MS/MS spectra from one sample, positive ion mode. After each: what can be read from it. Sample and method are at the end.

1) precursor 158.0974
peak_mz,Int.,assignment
115.055,0.163,C9H7+ loss of C2H5N
117.059,0.135,
129.069,0.040,C10H9+ loss of CH3N
130.067,0.151,
141.066,0.028,
142.066,0.112,C10H8N+ loss of CH4
143.073,1.000,C10H9N+•
144.077,0.098,
156.081,0.069,
158.098,0.168,C11H12N+ (precursor)
Assignment: The ion is C11H12N+. May be an in-source fragment. Eluted at 2.4 min.

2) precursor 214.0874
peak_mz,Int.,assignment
108.048,0.096,
136.076,0.315,
144.079,0.115,
148.077,0.072,
154.066,0.522,C11H8N+ loss of C2H4O2
155.073,0.084,
166.085,0.219,
167.075,0.394,
168.082,1.000,C12H10N+ loss of CH2O2
169.089,0.161,C12H11N+•
Assignment: C13H12NO2+; most likely C13H11NO2 as [M+H]+. No structure assigned. Eluted at 2.4 min.

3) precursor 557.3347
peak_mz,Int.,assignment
147.077,0.241,C5H11N2O3+
185.165,0.168,C10H21N2O+
199.108,0.053,C9H15N2O3+
213.160,0.164,C11H21N2O2+
227.103,0.111,
231.116,0.042,C18H15+
244.130,1.000,C10H18N3O4+
245.133,0.115,
345.180,0.196,C16H27NO7+•
346.182,0.046,
Assignment: C25H45N6O8+; most likely C25H44N6O8 as [M+H]+. No structure assigned. Class: Polypeptides. Eluted at 2.4 min.

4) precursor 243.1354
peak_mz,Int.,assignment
84.046,1.000,C4H6NO+
86.097,0.748,C5H12N+
87.102,0.093,
96.046,0.257,
103.056,0.449,
107.050,0.352,C7H7O+
129.068,0.131,
131.053,0.111,
132.101,0.212,C6H14NO2+
197.131,0.102,
Assignment: The ion is C11H19N2O4+. Class: Carboxylic acids and derivatives. Eluted at 2.5 min.

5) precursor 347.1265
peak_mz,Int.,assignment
193.078,0.388,
211.087,1.000,C13H11N2O+
221.073,0.298,
239.083,0.314,C14H11N2O2+
265.099,0.273,C16H13N2O2+ loss of CH6O4
283.110,0.477,C16H15N2O3+ loss of CH2O2 + H2O
293.093,0.445,C17H13N2O3+ loss of 3 H2O
301.120,0.669,C16H17N2O4+ loss of CH2O2
311.106,0.785,
329.114,0.610,C17H17N2O5+ loss of H2O
Assignment: C17H19N2O6+; most likely C17H18N2O6 as [M+H]+. No structure assigned. Eluted at 2.7 min.
Structure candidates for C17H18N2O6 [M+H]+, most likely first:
- O=C(O)c1cc2c([nH]c3ccccc32)c(C(O)CC(O)C(O)CO)n1 (in silico), p=0.14
- none of these, p=0.86

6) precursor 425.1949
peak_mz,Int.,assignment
116.071,0.141,C5H10NO2+
120.082,0.151,C8H10N+
198.092,0.194,C13H12NO+
246.117,0.120,
263.140,0.137,C14H19N2O3+
264.125,1.000,
265.128,0.125,
341.155,0.390,
389.175,0.427,
390.178,0.126,
Assignment: C20H29N2O8+; most likely C20H28N2O8 as [M+H]+. No structure assigned. Class: Carboxylic acids and derivatives. Eluted at 2.7 min.
Structure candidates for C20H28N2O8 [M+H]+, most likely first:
- O=C(CNC(Cc1ccccc1)C(=O)N1CCCC1C(=O)O)C(O)C(O)C(O)CO (in silico), p=0.19
- O=C(O)C1CCCN1C(=O)C(Cc1ccccc1)NCC1(O)OC(CO)C(O)C1O (in silico), p=0.04
- none of these, p=0.77

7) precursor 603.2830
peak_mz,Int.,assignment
164.109,0.136,C7H15FNO2+
196.135,0.153,C8H19FNO3+
230.141,0.199,
244.099,0.115,
279.172,0.154,
357.186,1.000,
358.189,0.199,
387.197,0.224,
405.207,0.277,
423.217,0.210,
Assignment: Level 4: C31H35FN8O4 | [M+H]+. Eluted at 3.2 min.

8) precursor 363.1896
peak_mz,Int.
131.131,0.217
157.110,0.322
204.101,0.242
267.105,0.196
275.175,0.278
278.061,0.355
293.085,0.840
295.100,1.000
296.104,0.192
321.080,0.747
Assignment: Unknown. Eluted at 3.4 min.

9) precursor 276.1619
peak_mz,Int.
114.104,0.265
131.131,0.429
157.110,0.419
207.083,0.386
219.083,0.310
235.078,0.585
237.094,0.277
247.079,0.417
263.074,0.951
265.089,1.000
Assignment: Unassigned. Eluted at 3.5 min.

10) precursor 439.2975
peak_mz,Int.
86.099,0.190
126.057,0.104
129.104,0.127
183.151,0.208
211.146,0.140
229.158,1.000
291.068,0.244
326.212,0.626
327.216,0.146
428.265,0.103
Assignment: No confident match or formula. Eluted at 3.7 min.

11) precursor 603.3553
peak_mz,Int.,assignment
72.082,0.051,
117.103,0.123,C5H13N2O+
200.141,0.092,
211.109,0.162,C10H15N2O3+
228.136,1.000,
229.139,0.118,
263.141,0.913,C14H19N2O3+
264.144,0.141,
341.221,0.113,C21H29N2O2+
376.225,0.104,
Assignment: C30H47N6O7+; most likely C30H46N6O7 as [M+H]+. No structure assigned. Class: Polypeptides. Eluted at 4.2 min.

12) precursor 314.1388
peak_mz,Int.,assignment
91.056,0.058,
103.054,0.077,C8H7+
117.034,0.149,C8H5O+
121.065,0.708,C8H9O+ (piece *CCc1ccc(O)cc1)
122.068,0.075,
145.028,0.807,C9H5O2+
146.032,0.060,
149.060,0.130,C9H9O2+ (piece *C=Cc1ccc(O)c(OC)c1)
177.054,1.000,C10H9O3+ feruloyl acylium
178.058,0.105,
Assignment: Neutral formula C18H19NO4 ([M+H]+); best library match feruloyltyramine, SMILES COc1cc(C=CC(=O)NCCc2ccc(O)cc2)ccc1O. Compound class: Phenols. Eluted at 4.4 min.

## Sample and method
Source given for the study: food fermentation metagenome
MS platform: maXis
Preparation in this study: Standard ethanol extraction; C18 reversed-phase UHPLC; Bruker maXis Impact QTOF, positive mode data-dependent MS/MS.
Method: C18 UHPLC, positive mode, maXis Impact
Beverage type: grain/grass
Material: pumpkin beer home brew AS sample
Extract: ethanol
Project: GFOP - Food - Beverage - plate28 beverage
Tags: food, beverage, GFOP
MassIVE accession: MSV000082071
